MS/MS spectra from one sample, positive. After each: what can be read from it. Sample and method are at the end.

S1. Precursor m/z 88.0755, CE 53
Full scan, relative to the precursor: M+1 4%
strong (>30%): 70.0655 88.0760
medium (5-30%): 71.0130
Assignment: Ion C4H10NO+, likely [M+H]+ of C4H9NO; structure open. RT = 1389 s.
Annotated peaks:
- 70.0655 C4H8N+ loss of H2O
- 88.0760 C4H10NO+ (precursor)
Candidates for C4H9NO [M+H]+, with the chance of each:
- 2-(1-Aziridinyl)ethanol, OCCN1CC1 17%
- pyrrolidin-3-ol, OC1CCNC1 6%
- Morpholine, C1COCCN1 6%
- 3-aminobutan-2-one, CC(=O)C(C)N 4%
- other 67%

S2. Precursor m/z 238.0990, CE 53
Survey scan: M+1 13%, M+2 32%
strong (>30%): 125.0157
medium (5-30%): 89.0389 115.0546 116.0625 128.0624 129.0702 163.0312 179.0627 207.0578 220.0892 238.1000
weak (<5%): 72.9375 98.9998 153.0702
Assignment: C13H16ClNO, seen as [M+H]+. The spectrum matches Ketamine, CNC1(c2ccccc2Cl)CCCCC1=O (MSI level 2). RT = 1422 s.
Annotated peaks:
- 89.0389 C7H5+ loss of C6H12ClNO
- 98.9998 C5H4Cl+ loss of C8H13NO
- 115.0546 C9H7+ loss of C4H10ClNO
- 125.0157 C7H6Cl+ chlorobenzyl
- 128.0624 C10H8+•
- 129.0702 C10H9+ loss of C3H8ClNO
- 163.0312 C10H8Cl+ loss of C3H9NO
- 238.1000 C13H17ClNO+ (precursor)

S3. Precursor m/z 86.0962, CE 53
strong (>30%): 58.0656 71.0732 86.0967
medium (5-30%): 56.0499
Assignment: Composition C5H12N+; not identified further. Class: Organonitrogen compounds. RT = 1406 s.
Annotated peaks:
- 56.0499 C3H6N+ loss of C2H6
- 58.0656 C3H8N+ loss of C2H4
- 86.0967 C5H12N+ (precursor)

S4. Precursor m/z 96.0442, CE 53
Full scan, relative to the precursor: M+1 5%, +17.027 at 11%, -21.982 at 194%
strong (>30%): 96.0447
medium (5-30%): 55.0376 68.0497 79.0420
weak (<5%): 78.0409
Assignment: Composition C5H6NO+; not identified further. Possibly formed in the source. RT = 1396 s.
Annotated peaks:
- 68.0497 C4H6N+ loss of CO
- 79.0420 C5H5N+•
- 96.0447 C5H6NO+ (precursor)

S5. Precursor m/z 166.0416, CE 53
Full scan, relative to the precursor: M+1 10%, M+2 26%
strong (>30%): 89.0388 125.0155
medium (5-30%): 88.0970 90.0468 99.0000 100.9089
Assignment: Composition C9H9ClN+; not identified further. Class: Benzene and substituted derivatives. RT = 1426 s.
Annotated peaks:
- 89.0388 C7H5+ loss of C2H4ClN
- 90.0468 C7H6+•
- 99.0000 C5H4Cl+ loss of C4H5N
- 125.0155 C7H6Cl+ loss of C2H3N

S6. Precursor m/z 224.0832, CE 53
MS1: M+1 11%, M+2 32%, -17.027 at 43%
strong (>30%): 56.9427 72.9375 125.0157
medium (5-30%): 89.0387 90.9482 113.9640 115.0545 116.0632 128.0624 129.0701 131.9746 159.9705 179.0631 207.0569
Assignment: Composition C12H15ClNO+; not identified further. RT = 1396 s.
Annotated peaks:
- 89.0387 C7H5+ loss of C5H10ClNO
- 115.0545 C9H7+ loss of C3H8ClNO
- 125.0157 C7H6Cl+ loss of C5H9NO
- 128.0624 C10H8+•
- 129.0701 C10H9+ loss of C2H6ClNO
- 179.0631 C11H12Cl+ loss of CH3NO
- 207.0569 C12H12ClO+ loss of NH3

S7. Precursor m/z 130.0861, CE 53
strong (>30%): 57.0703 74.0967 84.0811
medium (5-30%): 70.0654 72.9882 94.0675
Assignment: Ion C6H12NO2+, likely [M+H]+ of C6H11NO2; structure open. RT = 1389 s.
Annotated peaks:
- 57.0703 C4H9+ loss of C2H3NO2
- 70.0654 C4H8N+ loss of C2H4O2
- 74.0967 C4H12N+ loss of C2O2
- 84.0811 C5H10N+ loss of CH2O2
Candidates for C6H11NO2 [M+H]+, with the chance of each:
- 2-iminohexanoic acid, CCCCC(=N)C(=O)O 4%
- 2-imino-3-methylpentanoic acid, CCC(C)C(=N)C(=O)O 4%
- Pipecolic acid, O=C(O)C1CCCCN1 3%
- other 89%

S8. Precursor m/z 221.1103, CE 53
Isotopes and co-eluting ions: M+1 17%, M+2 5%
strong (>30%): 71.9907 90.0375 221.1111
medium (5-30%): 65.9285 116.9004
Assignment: Best structure, with high confidence: Xylazine, Cc1cccc(C)c1NC1=NCCCS1 (C12H16N2S, [M+H]+). Class: Benzene and substituted derivatives. RT = 1410 s.
Annotated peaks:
- 71.9907 C2H2NS+ loss of C10H15N
- 90.0375 C3H8NS+ loss of C9H9N
- 221.1111 C12H17N2S+ (precursor)
Candidates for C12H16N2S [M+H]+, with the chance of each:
- Xylazine, Cc1cccc(C)c1NC1=NCCCS1 93%
- other 7%

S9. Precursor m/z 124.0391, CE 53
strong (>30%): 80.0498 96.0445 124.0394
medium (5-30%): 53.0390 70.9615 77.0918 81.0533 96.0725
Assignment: Ion C6H6NO2+, likely [M+H]+ of C6H5NO2; structure open. Class: Pyridines and derivatives. RT = 1423 s.
Annotated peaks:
- 53.0390 C4H5+ loss of C2HNO2
- 80.0498 C5H6N+ loss of CO2
- 96.0445 C5H6NO+ loss of CO
- 124.0394 C6H6NO2+ (precursor)
Candidates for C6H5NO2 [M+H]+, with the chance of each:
- nicotinic acid, O=C(O)c1cccnc1 31%
- Isonicotinic acid, O=C(O)c1ccncc1 18%
- other 51%

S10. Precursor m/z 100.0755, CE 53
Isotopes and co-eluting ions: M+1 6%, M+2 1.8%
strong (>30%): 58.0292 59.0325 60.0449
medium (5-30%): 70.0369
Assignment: Composition C5H10NO+; not identified further. RT = 1386 s.
Annotated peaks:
- 58.0292 C2H4NO+ loss of C3H6
- 60.0449 C2H6NO+ loss of C3H4

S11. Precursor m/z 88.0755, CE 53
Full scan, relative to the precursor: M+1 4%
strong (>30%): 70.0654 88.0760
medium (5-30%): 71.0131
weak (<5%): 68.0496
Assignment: Ion C4H10NO+, likely [M+H]+ of C4H9NO; structure open. RT = 1412 s.
Annotated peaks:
- 70.0654 C4H8N+ loss of H2O
- 88.0760 C4H10NO+ (precursor)
Candidates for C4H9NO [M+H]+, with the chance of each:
- 2-(1-Aziridinyl)ethanol, OCCN1CC1 17%
- pyrrolidin-3-ol, OC1CCNC1 6%
- Morpholine, C1COCCN1 6%
- 3-aminobutan-2-one, CC(=O)C(C)N 4%
- other 67%

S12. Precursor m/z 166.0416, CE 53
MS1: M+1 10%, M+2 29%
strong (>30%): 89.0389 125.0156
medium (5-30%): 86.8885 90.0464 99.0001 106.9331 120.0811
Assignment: Composition C9H9ClN+; not identified further. RT = 1403 s.
Annotated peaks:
- 89.0389 C7H5+ loss of C2H4ClN
- 90.0464 C7H6+•
- 99.0001 C5H4Cl+ loss of C4H5N
- 125.0156 C7H6Cl+ loss of C2H3N

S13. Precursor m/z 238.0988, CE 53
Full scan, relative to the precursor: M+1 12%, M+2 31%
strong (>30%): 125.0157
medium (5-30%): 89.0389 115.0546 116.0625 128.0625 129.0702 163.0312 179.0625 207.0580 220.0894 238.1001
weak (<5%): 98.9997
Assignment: Level 2: Ketamine | C13H16ClNO | [M+H]+ | CNC1(c2ccccc2Cl)CCCCC1=O. RT = 1399 s.
Annotated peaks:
- 89.0389 C7H5+ loss of C6H12ClNO
- 98.9997 C5H4Cl+ loss of C8H13NO
- 115.0546 C9H7+ loss of C4H10ClNO
- 125.0157 C7H6Cl+ chlorobenzyl
- 129.0702 C10H9+ loss of C3H8ClNO
- 163.0312 C10H8Cl+ loss of C3H9NO
- 238.1001 C13H17ClNO+ (precursor)

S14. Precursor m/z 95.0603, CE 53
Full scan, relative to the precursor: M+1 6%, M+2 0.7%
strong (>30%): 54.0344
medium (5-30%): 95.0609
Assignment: Composition C5H7N2+; not identified further. RT = 1419 s.
Annotated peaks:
- 54.0344 C3H4N+ loss of C2H3N
- 95.0609 C5H7N2+ (precursor)

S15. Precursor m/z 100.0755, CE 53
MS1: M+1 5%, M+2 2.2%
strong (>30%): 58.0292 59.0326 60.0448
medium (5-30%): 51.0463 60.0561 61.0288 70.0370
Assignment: Composition C5H10NO+; not identified further. RT = 1409 s.
Annotated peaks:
- 58.0292 C2H4NO+ loss of C3H6
- 60.0448 C2H6NO+ loss of C3H4

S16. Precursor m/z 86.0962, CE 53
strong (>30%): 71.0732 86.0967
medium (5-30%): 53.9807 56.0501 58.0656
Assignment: Composition C5H12N+; not identified further. Class: Organonitrogen compounds. RT = 1429 s.
Annotated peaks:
- 56.0501 C3H6N+ loss of C2H6
- 58.0656 C3H8N+ loss of C2H4
- 86.0967 C5H12N+ (precursor)

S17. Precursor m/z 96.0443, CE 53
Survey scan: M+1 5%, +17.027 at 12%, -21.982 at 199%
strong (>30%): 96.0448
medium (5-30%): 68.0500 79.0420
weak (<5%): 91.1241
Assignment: Composition C5H6NO+; not identified further. Possibly formed in the source. RT = 1419 s.
Annotated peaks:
- 68.0500 C4H6N+ loss of CO
- 79.0420 C5H5N+•
- 96.0448 C5H6NO+ (precursor)

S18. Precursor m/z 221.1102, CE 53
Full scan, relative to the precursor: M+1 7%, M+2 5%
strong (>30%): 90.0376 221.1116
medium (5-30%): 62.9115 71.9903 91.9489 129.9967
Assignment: Best structure, with high confidence: Xylazine, Cc1cccc(C)c1NC1=NCCCS1 (C12H16N2S, [M+H]+). Class: Benzene and substituted derivatives. RT = 1386 s.
Annotated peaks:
- 71.9903 C2H2NS+ loss of C10H15N
- 90.0376 C3H8NS+ loss of C9H9N
- 221.1116 C12H17N2S+ (precursor)
Candidates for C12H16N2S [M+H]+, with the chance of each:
- Xylazine, Cc1cccc(C)c1NC1=NCCCS1 96%
- other 4%

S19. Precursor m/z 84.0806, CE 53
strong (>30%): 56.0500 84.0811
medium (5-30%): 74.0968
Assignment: Composition C5H10N+; not identified further. RT = 1386 s.
Annotated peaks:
- 56.0500 C3H6N+ loss of C2H4
- 84.0811 C5H10N+ (precursor)
Candidates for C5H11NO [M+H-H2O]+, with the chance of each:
- N-Butylformamide, CCCCNC=O 17%
- Diethylformamide, CCN(C=O)CC 3%
- other 80%

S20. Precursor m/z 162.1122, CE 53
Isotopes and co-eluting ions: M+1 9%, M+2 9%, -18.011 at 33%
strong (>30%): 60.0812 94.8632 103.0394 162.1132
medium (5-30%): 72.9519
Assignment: Composition C7H16NO3+; not identified further. RT = 1419 s.
Annotated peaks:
- 60.0812 C3H10N+ loss of C4H6O3
- 103.0394 C4H7O3+ loss of C3H9N
- 162.1132 C7H16NO3+ (precursor)

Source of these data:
Sample origin: Rattus norvegicus
MS platform: Thermo Q Exactive Orbitrap
Preparation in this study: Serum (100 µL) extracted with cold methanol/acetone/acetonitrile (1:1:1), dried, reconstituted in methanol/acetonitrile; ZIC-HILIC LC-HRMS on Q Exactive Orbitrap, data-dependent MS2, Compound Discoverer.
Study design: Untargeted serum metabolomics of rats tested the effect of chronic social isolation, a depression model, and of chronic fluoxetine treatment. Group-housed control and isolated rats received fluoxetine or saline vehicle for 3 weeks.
Run details: material: serum; treatment: vehicle (saline); time: 3 weeks treatment; health: chronic social isolation (depression model)
Study: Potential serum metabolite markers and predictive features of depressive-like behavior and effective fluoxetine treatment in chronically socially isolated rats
